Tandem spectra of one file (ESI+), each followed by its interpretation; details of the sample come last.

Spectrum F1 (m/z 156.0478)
94.0654 100 C6H8N+ (CH2OS lost)
138.0375 95 C7H8NS+ (H2O lost)
156.0480 90 precursor
139.0453 18 C7H9NS+•
58.0654 12 C3H8N+ (C4H2OS lost)
138.0915 7
128.1073 7
111.0807 7
139.0753 7
69.0701 6 C5H9+ (C2HNOS lost)
141.0246 6
95.0858 6
93.0575 5
72.0445 4 C3H6NO+ (C4H4S lost)
97.0650 4 C6H9O+ (CHNS lost)
110.0715 4
109.9673 3
126.0916 3
124.0759 3
110.0602 3
110.0969 2
111.0264 2
142.0504 1
83.0492 1
98.0600 1
96.0444 1
114.0916 1
86.0602 1
Ion C7H10NOS+, likely [M+H]+ of C7H9NOS; structure open. Estimated probability 0.88. RT = 650 s.
Structure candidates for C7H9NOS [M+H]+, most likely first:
  34% N-(2-methylsulfanylphenyl)hydroxylamine, CSc1ccccc1NO
  4% 2-methylsulfinylaniline, CS(=O)c1ccccc1N
  62% none of these

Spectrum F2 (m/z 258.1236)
258.1241 100 precursor
72.0809 68 C4H10N+ (C10H6N2O2 lost)
240.1133 55 C14H14N3O+ (H2O lost)
241.0976 5 C14H13N2O2+ (NH3 lost)
199.0505 3 C11H7N2O2+ (C3H9N lost)
70.0653 2
214.1343 1
169.0403 1
155.0704 1
Ion C14H16N3O2+, likely [M+H]+ of C14H15N3O2; structure open. Estimated probability 0.93. RT = 659 s

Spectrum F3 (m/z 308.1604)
308.1608 100 precursor
247.1443 25 C14H19N2O2+ (CH3NO2 lost)
262.1678 17
220.1208 11 C12H16N2O2+•
261.1601 5
219.1129 1
263.1390 1
290.1574 1
Level 4: C15H21N3O4 | [M+H]+. RT = 592 s

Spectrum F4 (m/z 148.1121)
148.1123 100 precursor
133.0888 7
117.0700 7 C9H9+ (CH5N lost)
120.0810 2 C8H10N+ (C2H4 lost)
70.0652 2 C4H8N+ (C6H6 lost)
91.0545 1 C7H7+ (C3H7N lost)
120.0891 1
130.0655 1
106.0651 1 C7H8N+ (C3H6 lost)
56.0497 1 C3H6N+ (C7H8 lost)
120.0448 1
115.0545 1
86.0964 1
120.9393 1
55.0619 1
98.9932 1
57.8880 1
The ion is C10H14N+. Estimated probability 1.00. RT = 564 s

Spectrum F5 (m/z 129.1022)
129.1024 100 precursor
112.0759 71 C6H10NO+ (NH3 lost)
86.0966 71 C5H12N+ (HNCO lost)
69.0701 25 C5H9+ (CH4N2O lost)
84.0810 1
83.0494 1
55.0547 1
70.0653 1
59.0496 1
The ion is C6H13N2O+. Estimated probability 1.00. RT = 622 s

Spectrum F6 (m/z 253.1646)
89.0599 100 C4H9O2+ (C7H16O4 lost)
99.0555 45
98.9844 22
154.0865 21
59.0494 14 C3H7O+ (C8H18O5 lost)
133.0864 14 C6H13O3+ (C5H12O3 lost)
95.0858 7 C7H11+ (C4H14O6 lost)
238.9801 6
221.0289 6
235.1332 5
109.1015 5 C8H13+ (C3H12O6 lost)
103.0755 5 C5H11O2+ (C6H14O4 lost)
83.0856 5 C6H11+ (C5H14O6 lost)
239.0760 5
235.0970 4
57.0703 4
123.0804 4
211.1122 4
235.1816 4
87.0443 4
81.0702 3
207.1387 3
179.1183 3
69.0702 3
124.0757 3
168.1022 3
98.0605 3
107.0704 3
Ion C11H25O6+, likely [M+H]+ of C11H24O6; structure open. Estimated probability 0.95. RT = 655 s.
Structure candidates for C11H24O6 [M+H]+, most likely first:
  6% 2,5,8,11,14-Pentaoxahexadecan-16-ol, COCCOCCOCCOCCOCCO
  4% OCCCOCCOCCOCCOCCO (in silico)
  90% none of these

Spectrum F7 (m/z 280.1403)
60.0559 100
203.0818 17 C11H11N2O2+ (CH7N3O lost)
280.1407 17 precursor
221.0923 10 C11H13N2O3+ (CH5N3 lost)
262.1305 8 C12H16N5O2+ (H2O lost)
220.1082 6 C11H14N3O2+ (CH4N2O lost)
112.0508 4 C4H6N3O+ (C8H12N2O2 lost)
245.1035 4
193.0977 3
237.9552 3
86.0714 3
86.0602 3
58.0654 2
110.0240 2
110.0603 2
149.0237 2
235.1193 1
262.1073 1
238.1191 1
94.0289 1
Best ion formula, uncertain: C12H18N5O3+. Estimated probability 0.62. RT = 610 s

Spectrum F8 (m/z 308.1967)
290.1865 100 C16H24N3O2+ (H2O lost)
308.1975 37 precursor
223.1443 29 C12H19N2O2+ (C4H7NO lost)
138.0916 10 C8H12NO+ (C8H14N2O2 lost)
136.0620 7
98.0601 4
247.1447 1
85.0763 1
The ion is C16H26N3O3+. Estimated probability 0.99. RT = 627 s

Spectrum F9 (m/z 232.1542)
143.0706 100 C7H11O3+ (C4H11NO lost)
232.1546 82 precursor
86.0966 31 C5H12N+ (C6H10O4 lost)
69.0337 14 C4H5O+ (C7H17NO3 lost)
116.1071 6 C6H14NO+ (C5H8O3 lost)
174.1281 3
146.1176 2
87.0442 2
214.1440 2
90.0916 2
176.0516 1
214.0864 1
57.0338 1
58.0654 1
The ion is C11H22NO4+. Estimated probability 0.95. RT = 606 s

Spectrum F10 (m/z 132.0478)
101.0058 100 C4H5OS+ (CH5N lost)
132.0442 19
73.0107 7 C3H5S+ (C2H5NO lost)
117.9459 4
117.0575 3
104.0496 3
54.0551 2
66.9236 2
85.9768 2
The ion is C5H10NOS+. Estimated probability 1.00. RT = 577 s

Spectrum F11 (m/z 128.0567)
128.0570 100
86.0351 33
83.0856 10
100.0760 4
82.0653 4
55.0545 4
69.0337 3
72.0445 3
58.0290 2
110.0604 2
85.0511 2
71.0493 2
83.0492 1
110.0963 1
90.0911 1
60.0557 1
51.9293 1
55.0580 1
Ion C3H6N5O+, likely [M+H]+ of C3H5N5O; structure open. Estimated probability 0.95. RT = 543 s.
Structure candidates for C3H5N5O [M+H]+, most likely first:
  42% Ammeline, Nc1nc(N)nc(O)n1
  58% none of these

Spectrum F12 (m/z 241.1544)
138.0916 100 C8H12NO+ (C4H9NO2 lost)
223.1443 92 C12H19N2O2+ (H2O lost)
241.1550 23 precursor
98.0602 22 C5H8NO+ (C7H13NO2 lost)
156.1022 9 C8H14NO2+ (C4H7NO lost)
140.1073 5 C8H14NO+ (C4H7NO2 lost)
123.0796 5
226.9524 4
213.1279 4
95.0858 4 C7H11+ (C5H10N2O3 lost)
229.0019 4
212.9522 4
227.0224 4
105.0338 3
185.1331 3
208.9565 3
154.0865 2
71.0492 2
69.0702 2
109.1014 2
144.9979 2
145.1015 2
69.0337 2
83.0856 2
194.9412 2
67.0543 2
81.0702 2
172.0878 2
Ion C12H21N2O3+, likely [M+H]+ of C12H20N2O3; structure open. Estimated probability 0.87. RT = 564 s

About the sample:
Acquired on: Q Exactive HF
Study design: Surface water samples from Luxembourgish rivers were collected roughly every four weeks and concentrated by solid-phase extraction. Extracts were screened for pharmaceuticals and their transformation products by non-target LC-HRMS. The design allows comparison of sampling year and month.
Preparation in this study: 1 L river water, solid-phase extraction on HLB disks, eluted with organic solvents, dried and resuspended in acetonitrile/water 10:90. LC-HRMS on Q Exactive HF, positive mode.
Sample: setting: river, Luxembourg monitoring; method: LC-HRMS Q Exactive HF, positive mode; extract: solid-phase extraction (HLB disk), acetonitrile/water 10:90; material: river surface water
Data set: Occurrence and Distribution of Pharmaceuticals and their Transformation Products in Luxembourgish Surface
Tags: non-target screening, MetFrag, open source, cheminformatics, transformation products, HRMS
